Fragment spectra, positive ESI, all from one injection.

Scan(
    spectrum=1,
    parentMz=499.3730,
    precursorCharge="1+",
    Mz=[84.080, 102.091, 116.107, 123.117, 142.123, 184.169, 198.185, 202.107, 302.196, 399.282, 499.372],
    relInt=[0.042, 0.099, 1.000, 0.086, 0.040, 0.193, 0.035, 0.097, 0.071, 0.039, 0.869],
    assignment=["C5H10N+", "C5H12NO+", "C6H14NO+", "C9H15+", "C8H16NO+", "C11H22NO+", "", "C9H16NO4+", "C15H28NO5+", "", "C27H51N2O6+ (precursor)"]
)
Likely formula C27H50N2O6 ([M+H]+, ion C27H51N2O6+). (p = 0.95). RT = 137 s

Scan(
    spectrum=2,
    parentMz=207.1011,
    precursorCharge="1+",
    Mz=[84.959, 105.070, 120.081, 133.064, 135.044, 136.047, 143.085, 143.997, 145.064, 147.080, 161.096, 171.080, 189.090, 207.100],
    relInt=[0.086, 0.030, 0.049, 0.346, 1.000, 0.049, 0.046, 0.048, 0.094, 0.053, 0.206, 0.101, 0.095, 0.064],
    assignment=["", "", "", "C9H9O+ loss of C3H6O2", "C8H7O2+ loss of C4H8O", "", "C11H11+ loss of CH2O2 + H2O", "", "C10H9O+ loss of C2H6O2", "C10H11O+ loss of C2H4O2", "C11H13O+ loss of CH2O2", "C12H11O+ loss of 2 H2O", "C12H13O2+ loss of H2O", "C12H15O3+ (precursor)"]
)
Ion formula C12H15O3+; adduct and structure open. (p = 1.00). RT = 138 s.
Structure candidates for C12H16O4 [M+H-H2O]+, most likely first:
1-(1,3-Dihydro-4-hydroxy-1-isobenzofuran, CC(O)C(O)CC1OCc2c(O)cccc21 (0.10)
not listed (0.90)

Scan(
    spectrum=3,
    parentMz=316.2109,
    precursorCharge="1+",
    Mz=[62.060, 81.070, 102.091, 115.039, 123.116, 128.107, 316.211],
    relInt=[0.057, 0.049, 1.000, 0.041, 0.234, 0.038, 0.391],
    assignment=["C2H8NO+", "C6H9+", "C5H12NO+", "C5H7O3+", "C9H15+", "", "C16H30NO5+ (precursor)"]
)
Likely formula C16H29NO5 ([M+H]+, ion C16H30NO5+). Likely class: Fatty Acyls. (p = 0.91). RT = 138 s.
Structure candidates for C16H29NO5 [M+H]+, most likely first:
COC(=O)CCC(=O)OCCN1C(C)(C)CC(O)CC1(C)C (0.11)
CC1(C)CC(OC(=O)CCCC(=O)O)CC(C)(C)N1CCO (in silico) (0.03)
COC(=O)CCC(=O)OC1CC(C)(C)N(CCO)C(C)(C)C1 (in silico) (0.03)
not listed (0.83)

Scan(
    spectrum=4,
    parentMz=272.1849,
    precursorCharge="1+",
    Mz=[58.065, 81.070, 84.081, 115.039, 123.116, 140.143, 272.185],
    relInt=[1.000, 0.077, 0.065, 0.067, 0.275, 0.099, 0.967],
    assignment=["C3H8N+", "C6H9+", "C5H10N+", "C5H7O3+", "C9H15+", "C9H18N+", "C14H26NO4+ (precursor)"]
)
Likely formula C14H25NO4 ([M+H]+, ion C14H26NO4+). Likely class: Fatty Acyls. (p = 0.96). RT = 139 s.
Structure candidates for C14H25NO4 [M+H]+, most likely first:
COC(=O)CCC(=O)OC1CC(C)(C)NC(C)(C)C1 (0.25)
CC1(C)CC(OC(=O)CCCC(=O)O)CC(C)(C)N1 (0.23)
CC(CC(=O)OC1CC(C)(C)NC(C)(C)C1)C(=O)O (0.04)
not listed (0.48)

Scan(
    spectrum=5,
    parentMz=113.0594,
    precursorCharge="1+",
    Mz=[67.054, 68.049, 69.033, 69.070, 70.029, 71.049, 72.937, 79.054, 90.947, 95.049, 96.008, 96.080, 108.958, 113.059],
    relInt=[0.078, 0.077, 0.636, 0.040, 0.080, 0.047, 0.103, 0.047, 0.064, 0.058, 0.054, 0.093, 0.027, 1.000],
    assignment=["C5H7+ loss of CH2O2", "", "C4H5O+ loss of C2H4O", "C5H9+ loss of CO2", "", "C4H7O+ loss of C2H2O", "", "", "", "C6H7O+ loss of H2O", "", "", "", "C6H9O2+ (precursor)"]
)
Ion formula C6H9O2+; adduct and structure open. (p = 1.00). RT = 139 s.
Structure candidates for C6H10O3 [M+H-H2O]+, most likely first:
(Hydroxyethyl)methacrylate, C=C(C)C(=O)OCCO (0.14)
not listed (0.86)

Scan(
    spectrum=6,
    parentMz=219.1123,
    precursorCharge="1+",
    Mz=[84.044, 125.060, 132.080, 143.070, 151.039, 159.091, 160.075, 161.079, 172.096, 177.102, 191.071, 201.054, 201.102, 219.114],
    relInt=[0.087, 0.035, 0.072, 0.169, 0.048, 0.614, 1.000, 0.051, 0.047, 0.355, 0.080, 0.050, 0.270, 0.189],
    assignment=["C4H6NO+", "", "C9H10N+ loss of C3H5NO2", "", "", "C10H11N2+ loss of C2H4O2", "C10H10NO+ loss of C2H5NO", "", "", "C10H13N2O+ loss of C2H2O", "", "", "C12H13N2O+ loss of H2O", "C12H15N2O2+ (precursor)"]
)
Likely formula C12H14N2O2 ([M+H]+, ion C12H15N2O2+). Likely class: Indoles and derivatives. (p = 0.83). RT = 139 s

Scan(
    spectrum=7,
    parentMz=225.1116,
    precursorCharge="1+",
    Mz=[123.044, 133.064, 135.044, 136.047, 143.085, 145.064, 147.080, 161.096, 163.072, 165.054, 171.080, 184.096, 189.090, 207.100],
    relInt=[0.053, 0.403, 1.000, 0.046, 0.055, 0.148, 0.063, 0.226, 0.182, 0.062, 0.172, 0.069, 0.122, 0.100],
    assignment=["C7H7O2+", "C9H9O+ loss of C3H8O3", "C8H7O2+ loss of C4H10O2", "", "C11H11+ loss of CH6O4", "C10H9O+ loss of C2H8O3", "C10H11O+ loss of C2H6O3", "C11H13O+ loss of CH2O2 + H2O", "", "C9H9O3+ loss of C3H8O", "C12H11O+ loss of 3 H2O", "", "C12H13O2+ loss of 2 H2O", "C12H15O3+ loss of H2O"]
)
Likely formula C12H16O4 ([M+H]+, ion C12H17O4+). (p = 0.97). RT = 141 s.
Structure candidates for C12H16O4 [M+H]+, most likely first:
1-(1,3-Dihydro-4-hydroxy-1-isobenzofuran, CC(O)C(O)CC1OCc2c(O)cccc21 (0.31)
Vaccinol L, CC(O)C(O)CCc1cccc(O)c1C=O (0.12)
Xylarinol B, CC(O)C1CC(O)c2cccc(O)c2CO1 (0.06)
not listed (0.51)

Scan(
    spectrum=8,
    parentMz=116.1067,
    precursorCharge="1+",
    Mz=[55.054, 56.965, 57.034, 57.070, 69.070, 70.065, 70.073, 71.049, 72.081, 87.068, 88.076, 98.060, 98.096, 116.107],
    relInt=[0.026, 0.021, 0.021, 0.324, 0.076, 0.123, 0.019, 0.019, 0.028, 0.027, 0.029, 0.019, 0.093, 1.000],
    assignment=["C4H7+ loss of C2H7NO", "", "C3H5O+ loss of C3H9N", "C4H9+ loss of C2H5NO", "C5H9+ loss of CH5NO", "C4H8N+ loss of C2H6O", "", "C4H7O+ loss of C2H7N", "C4H10N+ loss of C2H4O", "", "C4H10NO+ loss of C2H4", "", "C6H12N+ loss of H2O", "C6H14NO+ (precursor)"]
)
Ion formula C6H14NO+; adduct and structure open. (p = 1.00). RT = 141 s

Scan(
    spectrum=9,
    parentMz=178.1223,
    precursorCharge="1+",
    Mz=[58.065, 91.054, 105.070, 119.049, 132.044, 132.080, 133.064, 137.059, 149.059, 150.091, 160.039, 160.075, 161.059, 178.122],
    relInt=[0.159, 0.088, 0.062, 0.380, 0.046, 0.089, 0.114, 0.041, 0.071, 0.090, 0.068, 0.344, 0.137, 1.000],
    assignment=["C3H8N+", "C7H7+ loss of C4H9NO", "C8H9+ loss of C3H7NO", "C8H7O+ loss of C3H9N", "", "C9H10N+ loss of C2H6O", "C9H9O+ loss of C2H7N", "", "", "C9H12NO+ loss of C2H4", "", "", "", "C11H16NO+ (precursor)"]
)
Ion formula C11H16NO+; adduct and structure open. (p = 0.96). RT = 143 s.
Structure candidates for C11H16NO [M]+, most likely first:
(2-formylphenyl)methyl-trimethylazanium, C[N+](C)(C)Cc1ccccc1C=O (0.25)
trimethyl(phenacyl)azanium, C[N+](C)(C)CC(=O)c1ccccc1 (0.04)
(3-formylphenyl)methyl-trimethylazanium, C[N+](C)(C)Cc1cccc(C=O)c1 (0.03)
not listed (0.68)

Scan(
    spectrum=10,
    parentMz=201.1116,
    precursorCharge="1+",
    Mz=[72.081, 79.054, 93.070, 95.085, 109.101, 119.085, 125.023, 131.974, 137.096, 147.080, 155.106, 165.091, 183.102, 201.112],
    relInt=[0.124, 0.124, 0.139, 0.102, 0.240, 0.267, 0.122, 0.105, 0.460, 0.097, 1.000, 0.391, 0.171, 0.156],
    assignment=["", "C6H7+", "C7H9+", "C7H11+", "C8H13+ loss of C2H4O4", "C9H11+ loss of CH6O4", "", "", "C9H13O+ loss of CH2O2 + H2O", "C10H11O+ loss of 3 H2O", "C9H15O2+ loss of CH2O2", "C10H13O2+ loss of 2 H2O", "C10H15O3+ loss of H2O", "C10H17O4+ (precursor)"]
)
Ion formula C10H17O4+; adduct and structure open. (p = 0.99). RT = 144 s

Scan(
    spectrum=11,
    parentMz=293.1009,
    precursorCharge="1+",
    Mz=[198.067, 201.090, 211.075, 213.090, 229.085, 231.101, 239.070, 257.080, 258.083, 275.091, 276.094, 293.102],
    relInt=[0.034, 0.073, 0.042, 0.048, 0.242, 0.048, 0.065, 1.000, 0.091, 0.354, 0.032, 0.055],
    assignment=["", "C13H13O2+ loss of C2H4O4", "C14H11O2+ loss of CH6O4", "C14H13O2+ loss of CH4O4", "C14H13O3+ loss of CH2O2 + H2O", "C14H15O3+ loss of CH2O3", "C15H11O3+ loss of 3 H2O", "C15H13O4+ loss of 2 H2O", "", "C15H15O5+ loss of H2O", "", "C15H17O6+ (precursor)"]
)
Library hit: Altenuene; C15H16O6; [M+H]+; C1(O)C=C2c3cc(OC)cc(O)c3C(=O)OC2(C)CC1O. A positional isomer or stereoisomer could give the same spectrum. Class: Organoheterocyclic compounds > Benzopyrans. RT = 145 s

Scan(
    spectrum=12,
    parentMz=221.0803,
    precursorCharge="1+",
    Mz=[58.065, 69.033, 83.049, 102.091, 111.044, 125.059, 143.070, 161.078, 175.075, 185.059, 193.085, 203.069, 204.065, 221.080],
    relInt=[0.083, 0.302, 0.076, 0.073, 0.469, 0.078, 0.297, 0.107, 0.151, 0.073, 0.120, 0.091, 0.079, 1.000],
    assignment=["", "C4H5O+", "C5H7O+", "", "C6H7O2+", "C7H9O2+ loss of C5H4O2", "", "", "C11H11O2+ loss of CH2O2", "C12H9O2+ loss of 2 H2O", "C11H13O3+ loss of CO", "C12H11O3+ loss of H2O", "", "C12H13O4+ (precursor)"]
)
Ion formula C12H13O4+; adduct and structure open. (p = 0.99). RT = 146 s

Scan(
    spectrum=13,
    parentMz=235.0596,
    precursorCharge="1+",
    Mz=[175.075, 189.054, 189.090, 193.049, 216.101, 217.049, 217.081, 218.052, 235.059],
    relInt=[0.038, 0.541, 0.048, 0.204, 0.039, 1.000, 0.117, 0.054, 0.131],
    assignment=["", "C11H9O3+ loss of CH2O2", "", "C10H9O4+ loss of C2H2O", "", "C12H9O4+ loss of H2O", "", "", "C12H11O5+ (precursor)"]
)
Ion formula C12H11O5+; adduct and structure open. (p = 1.00). RT = 146 s

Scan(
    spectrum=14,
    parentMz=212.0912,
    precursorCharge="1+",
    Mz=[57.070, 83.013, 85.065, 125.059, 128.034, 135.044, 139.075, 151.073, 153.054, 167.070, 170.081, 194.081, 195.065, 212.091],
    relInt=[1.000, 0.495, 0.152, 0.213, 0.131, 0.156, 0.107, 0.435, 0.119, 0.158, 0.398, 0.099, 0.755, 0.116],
    assignment=["C4H9+", "C4H3O2+", "C5H9O+", "C7H9O2+ loss of C3H5NO2", "C5H6NO3+ loss of C5H8O", "C8H7O2+ loss of C2H7NO2", "C8H11O2+ loss of C2H3NO2", "", "C8H9O3+ loss of C2H5NO", "C9H11O3+ loss of CH3NO", "C8H12NO3+ loss of C2H2O", "C10H12NO3+ loss of H2O", "C10H11O4+ loss of NH3", "C10H14NO4+ (precursor)"]
)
Ion formula C10H14NO4+; adduct and structure open. (p = 0.99). RT = 147 s

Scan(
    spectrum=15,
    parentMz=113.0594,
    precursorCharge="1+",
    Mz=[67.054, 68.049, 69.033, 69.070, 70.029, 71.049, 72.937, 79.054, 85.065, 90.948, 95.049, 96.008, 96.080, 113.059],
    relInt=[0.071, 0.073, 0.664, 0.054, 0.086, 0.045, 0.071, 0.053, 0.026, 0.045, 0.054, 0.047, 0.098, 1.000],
    assignment=["C5H7+ loss of CH2O2", "", "C4H5O+ loss of C2H4O", "C5H9+ loss of CO2", "", "C4H7O+ loss of C2H2O", "", "", "", "", "C6H7O+ loss of H2O", "", "", "C6H9O2+ (precursor)"]
)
Ion formula C6H9O2+; adduct and structure open. May be an in-source fragment. (p = 1.00). RT = 151 s

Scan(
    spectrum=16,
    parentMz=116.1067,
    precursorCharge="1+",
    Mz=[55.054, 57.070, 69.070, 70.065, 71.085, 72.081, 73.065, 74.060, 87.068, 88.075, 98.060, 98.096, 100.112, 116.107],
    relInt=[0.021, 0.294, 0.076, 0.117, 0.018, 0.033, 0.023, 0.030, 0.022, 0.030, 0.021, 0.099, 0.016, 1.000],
    assignment=["C4H7+ loss of C2H7NO", "C4H9+ loss of C2H5NO", "C5H9+ loss of CH5NO", "C4H8N+ loss of C2H6O", "C5H11+ loss of CH3NO", "C4H10N+ loss of C2H4O", "C4H9O+ loss of C2H5N", "C3H8NO+ loss of C3H6", "", "C4H10NO+ loss of C2H4", "", "C6H12N+ loss of H2O", "", "C6H14NO+ (precursor)"]
)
Ion formula C6H14NO+; adduct and structure open. (p = 1.00). RT = 153 s

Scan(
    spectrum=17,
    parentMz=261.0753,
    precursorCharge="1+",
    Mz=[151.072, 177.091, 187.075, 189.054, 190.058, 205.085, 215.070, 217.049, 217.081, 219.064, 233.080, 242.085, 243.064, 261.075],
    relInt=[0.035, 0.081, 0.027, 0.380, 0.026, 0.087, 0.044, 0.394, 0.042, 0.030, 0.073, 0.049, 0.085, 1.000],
    assignment=["", "C11H13O2+ loss of C3O3", "C12H11O2+ loss of C2H2O3", "C11H9O3+ loss of C3H4O2", "", "C12H13O3+ loss of C2O2", "C13H11O3+ loss of CH2O2", "C12H9O4+ loss of C2H4O", "", "C12H11O4+ loss of C2H2O", "C13H13O4+ loss of CO", "", "C14H11O4+ loss of H2O", "C14H13O5+ (precursor)"]
)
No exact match. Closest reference: a known compound, Cc1oc(=O)c2c(O)cc(O)c(C=O)c2c1C ([M+H]+ 235.0601), shifted by +26.0157 (+C2H2). That gives C14H12O5 ([M+H]+). Treat the relationship as a lead only. RT = 155 s

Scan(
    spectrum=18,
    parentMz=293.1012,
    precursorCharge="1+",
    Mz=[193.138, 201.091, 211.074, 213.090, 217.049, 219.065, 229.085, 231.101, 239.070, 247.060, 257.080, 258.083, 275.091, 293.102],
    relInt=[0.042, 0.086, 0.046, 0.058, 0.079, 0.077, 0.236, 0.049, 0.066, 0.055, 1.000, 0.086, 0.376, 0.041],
    assignment=["", "C13H13O2+ loss of C2H4O4", "C14H11O2+ loss of CH6O4", "C14H13O2+ loss of CH4O4", "", "", "C14H13O3+ loss of CH2O2 + H2O", "C14H15O3+ loss of CH2O3", "C15H11O3+ loss of 3 H2O", "", "C15H13O4+ loss of 2 H2O", "", "C15H15O5+ loss of H2O", "C15H17O6+ (precursor)"]
)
Level 3: C15H16O6 | [M+H]+ | Altenuene or isomer | COc1cc(O)c2c(c1)C1=CC(O)C(O)CC1(C)OC2=O. RT = 155 s

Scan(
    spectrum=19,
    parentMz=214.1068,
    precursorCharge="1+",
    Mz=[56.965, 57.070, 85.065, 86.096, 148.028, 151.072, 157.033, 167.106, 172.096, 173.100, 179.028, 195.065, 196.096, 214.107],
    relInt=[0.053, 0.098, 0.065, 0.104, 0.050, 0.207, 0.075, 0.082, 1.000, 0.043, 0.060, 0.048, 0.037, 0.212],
    assignment=["", "C4H9+", "C5H9O+", "C5H12N+", "", "", "", "", "C8H14NO3+ loss of C2H2O", "", "", "", "", "C10H16NO4+ (precursor)"]
)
Ion formula C10H16NO4+; adduct and structure open. (p = 1.00). RT = 158 s

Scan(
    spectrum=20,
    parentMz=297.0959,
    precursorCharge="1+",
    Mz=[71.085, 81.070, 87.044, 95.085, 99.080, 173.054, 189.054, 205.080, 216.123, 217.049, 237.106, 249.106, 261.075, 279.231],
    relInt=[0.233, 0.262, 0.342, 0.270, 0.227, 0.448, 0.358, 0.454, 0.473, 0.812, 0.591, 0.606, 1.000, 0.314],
    assignment=["C5H11+", "C6H9+", "C4H7O2+", "C7H11+", "C6H11O+", "", "C11H9O3+", "", "", "C12H9O4+ loss of C2H8O3", "", "", "C14H13O5+ loss of 2 H2O", ""]
)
Likely formula C14H16O7 ([M+H]+, ion C14H17O7+). (p = 0.95). RT = 158 s

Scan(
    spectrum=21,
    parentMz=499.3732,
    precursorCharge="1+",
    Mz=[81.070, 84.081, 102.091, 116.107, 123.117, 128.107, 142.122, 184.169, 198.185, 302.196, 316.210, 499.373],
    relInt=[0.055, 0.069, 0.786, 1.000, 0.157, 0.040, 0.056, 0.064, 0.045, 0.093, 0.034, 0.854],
    assignment=["C6H9+", "C5H10N+", "C5H12NO+", "C6H14NO+", "C9H15+", "", "C8H16NO+", "C11H22NO+", "C12H24NO+", "C15H28NO5+", "", "C27H51N2O6+ (precursor)"]
)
Likely formula C27H50N2O6 ([M+H]+, ion C27H51N2O6+). (p = 0.97). RT = 159 s

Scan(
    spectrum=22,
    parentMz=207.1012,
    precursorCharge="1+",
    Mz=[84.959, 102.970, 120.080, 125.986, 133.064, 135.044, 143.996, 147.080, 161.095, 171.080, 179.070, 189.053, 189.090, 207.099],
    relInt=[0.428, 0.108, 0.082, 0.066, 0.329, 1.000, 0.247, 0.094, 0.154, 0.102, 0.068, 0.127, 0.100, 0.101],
    assignment=["", "", "", "", "C9H9O+ loss of C3H6O2", "C8H7O2+ loss of C4H8O", "", "C10H11O+ loss of C2H4O2", "C11H13O+ loss of CH2O2", "C12H11O+ loss of 2 H2O", "C10H11O3+ loss of C2H4", "", "C12H13O2+ loss of H2O", "C12H15O3+ (precursor)"]
)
Ion formula C12H15O3+; adduct and structure open. (p = 0.99). RT = 160 s

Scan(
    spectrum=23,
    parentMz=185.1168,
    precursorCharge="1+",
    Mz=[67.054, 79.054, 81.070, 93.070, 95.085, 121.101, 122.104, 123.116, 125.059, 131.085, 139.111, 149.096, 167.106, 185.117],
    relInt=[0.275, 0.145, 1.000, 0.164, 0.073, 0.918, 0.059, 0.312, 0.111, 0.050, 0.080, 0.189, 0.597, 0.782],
    assignment=["C5H7+", "C6H7+", "C6H9+", "C7H9+ loss of C3H8O3", "C7H11+ loss of C3H6O3", "C9H13+ loss of CH2O2 + H2O", "", "C9H15+ loss of CH2O3", "C7H9O2+ loss of C3H8O", "C10H11+ loss of 3 H2O", "C9H15O+ loss of CH2O2", "C10H13O+ loss of 2 H2O", "C10H15O2+ loss of H2O", "C10H17O3+ (precursor)"]
)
Ion formula C10H17O3+; adduct and structure open. (p = 1.00). RT = 164 s

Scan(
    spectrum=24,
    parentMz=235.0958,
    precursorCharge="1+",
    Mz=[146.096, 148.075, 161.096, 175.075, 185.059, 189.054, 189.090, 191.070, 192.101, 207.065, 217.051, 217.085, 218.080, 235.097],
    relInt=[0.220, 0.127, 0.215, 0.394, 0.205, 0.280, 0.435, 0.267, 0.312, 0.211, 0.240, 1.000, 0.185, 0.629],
    assignment=["", "", "C11H13O+ loss of C2H2O3", "C11H11O2+ loss of C2H4O2", "C12H9O2+ loss of CH6O2", "C11H9O3+ loss of C2H6O", "C12H13O2+ loss of CH2O2", "C11H11O3+ loss of C2H4O", "", "C11H11O4+ loss of C2H4", "", "C13H13O3+ loss of H2O", "", "C13H15O4+ (precursor)"]
)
Likely formula C13H14O4 ([M+H]+, ion C13H15O4+). (p = 0.82). RT = 164 s

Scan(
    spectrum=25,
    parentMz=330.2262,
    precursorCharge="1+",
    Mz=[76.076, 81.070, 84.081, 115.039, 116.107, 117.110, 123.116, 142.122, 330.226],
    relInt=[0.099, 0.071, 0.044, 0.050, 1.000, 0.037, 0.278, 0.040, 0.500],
    assignment=["C3H10NO+", "C6H9+", "C5H10N+", "C5H7O3+", "C6H14NO+", "", "C9H15+", "", "C17H32NO5+ (precursor)"]
)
Likely formula C17H31NO5 ([M+H]+, ion C17H32NO5+). Likely class: Fatty Acyls. (p = 0.97). RT = 174 s.
Structure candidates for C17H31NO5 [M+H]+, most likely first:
COCCN1C(C)(C)CC(OC(=O)CCCC(=O)O)CC1(C)C (in silico) (0.09)
COCCN1C(C)(C)CC(OC(=O)CCC(=O)OC)CC1(C)C (in silico) (0.06)
not listed (0.85)

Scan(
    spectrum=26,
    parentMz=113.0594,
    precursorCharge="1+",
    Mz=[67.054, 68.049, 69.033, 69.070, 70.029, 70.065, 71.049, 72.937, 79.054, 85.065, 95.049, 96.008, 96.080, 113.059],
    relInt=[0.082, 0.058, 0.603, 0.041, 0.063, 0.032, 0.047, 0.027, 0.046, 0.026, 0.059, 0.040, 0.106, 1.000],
    assignment=["C5H7+ loss of CH2O2", "", "C4H5O+ loss of C2H4O", "C5H9+ loss of CO2", "", "", "C4H7O+ loss of C2H2O", "", "", "C5H9O+ loss of CO", "C6H7O+ loss of H2O", "", "", "C6H9O2+ (precursor)"]
)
Ion formula C6H9O2+; adduct and structure open. (p = 1.00). RT = 176 s.
Structure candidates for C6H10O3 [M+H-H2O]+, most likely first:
(Hydroxyethyl)methacrylate, C=C(C)C(=O)OCCO (0.39)
not listed (0.61)

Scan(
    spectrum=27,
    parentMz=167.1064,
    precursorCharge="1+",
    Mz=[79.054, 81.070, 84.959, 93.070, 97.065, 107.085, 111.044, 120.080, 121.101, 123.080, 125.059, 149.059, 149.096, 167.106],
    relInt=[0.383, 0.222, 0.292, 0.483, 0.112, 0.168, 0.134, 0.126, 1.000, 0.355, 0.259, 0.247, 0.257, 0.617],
    assignment=["C6H7+ loss of C4H8O2", "C6H9+ loss of C4H6O2", "", "C7H9+ loss of C3H6O2", "C6H9O+ loss of C4H6O", "C8H11+ loss of C2H4O2", "C6H7O2+ loss of C4H8", "", "C9H13+ loss of CH2O2", "C8H11O+ loss of C2H4O", "C7H9O2+ loss of C3H6", "", "C10H13O+ loss of H2O", "C10H15O2+ (precursor)"]
)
Precursor ion composition C10H15O2+; no structure assigned. RT = 177 s

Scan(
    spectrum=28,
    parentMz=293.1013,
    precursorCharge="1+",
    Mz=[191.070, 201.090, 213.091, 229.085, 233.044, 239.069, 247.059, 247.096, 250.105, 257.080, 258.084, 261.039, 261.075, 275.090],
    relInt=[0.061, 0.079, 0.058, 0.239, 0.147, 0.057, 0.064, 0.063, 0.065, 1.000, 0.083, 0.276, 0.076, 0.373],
    assignment=["", "C13H13O2+ loss of C2H4O4", "C14H13O2+ loss of CH4O4", "C14H13O3+ loss of CH2O2 + H2O", "", "C15H11O3+ loss of 3 H2O", "", "", "", "C15H13O4+ loss of 2 H2O", "", "", "", "C15H15O5+ loss of H2O"]
)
C15H16O6, [M+H]+: Altenuene or an isomer (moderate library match). COc1cc(O)c2c(c1)C1=CC(O)C(O)CC1(C)OC2=O. Belongs to Benzopyrans. RT = 178 s

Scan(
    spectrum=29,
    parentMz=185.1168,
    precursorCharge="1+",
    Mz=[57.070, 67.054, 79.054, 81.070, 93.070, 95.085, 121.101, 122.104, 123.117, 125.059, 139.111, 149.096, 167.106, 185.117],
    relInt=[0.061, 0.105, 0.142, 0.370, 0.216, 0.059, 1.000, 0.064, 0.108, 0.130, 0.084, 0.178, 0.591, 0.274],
    assignment=["C4H9+", "C5H7+", "C6H7+", "C6H9+", "C7H9+ loss of C3H8O3", "C7H11+ loss of C3H6O3", "C9H13+ loss of CH2O2 + H2O", "", "C9H15+ loss of CH2O3", "C7H9O2+ loss of C3H8O", "C9H15O+ loss of CH2O2", "C10H13O+ loss of 2 H2O", "C10H15O2+ loss of H2O", "C10H17O3+ (precursor)"]
)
Likely formula C10H16O3 ([M+H]+, ion C10H17O3+). (p = 0.94). RT = 181 s

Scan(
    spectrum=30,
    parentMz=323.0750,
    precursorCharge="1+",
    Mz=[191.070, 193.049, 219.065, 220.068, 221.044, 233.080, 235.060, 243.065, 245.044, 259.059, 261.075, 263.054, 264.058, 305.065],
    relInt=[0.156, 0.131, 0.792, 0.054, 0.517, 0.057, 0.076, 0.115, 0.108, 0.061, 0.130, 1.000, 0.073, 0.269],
    assignment=["C11H11O3+", "C10H9O4+", "C12H11O4+", "", "C11H9O5+", "C13H13O4+ loss of C2H2O4", "C12H11O5+ loss of C3H4O3", "C14H11O4+ loss of CH4O4", "C13H9O5+ loss of C2H6O3", "C14H11O5+ loss of CH2O2 + H2O", "C14H13O5+ loss of CH2O3", "C13H11O6+ loss of C2H4O2", "", "C15H13O7+ loss of H2O"]
)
Ion formula C15H15O8+; adduct and structure open. (p = 1.00). RT = 182 s

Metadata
Species: Alternaria
Mass spectrometer: Q Exactive
Preparation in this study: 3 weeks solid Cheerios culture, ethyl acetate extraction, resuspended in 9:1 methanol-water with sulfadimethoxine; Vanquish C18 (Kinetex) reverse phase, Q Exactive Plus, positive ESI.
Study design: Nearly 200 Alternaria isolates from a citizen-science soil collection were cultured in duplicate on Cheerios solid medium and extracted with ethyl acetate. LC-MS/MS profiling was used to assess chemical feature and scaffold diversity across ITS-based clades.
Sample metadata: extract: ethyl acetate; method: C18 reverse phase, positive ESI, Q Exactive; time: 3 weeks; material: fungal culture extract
Study: Chemical and Genetic Fungal Diversity
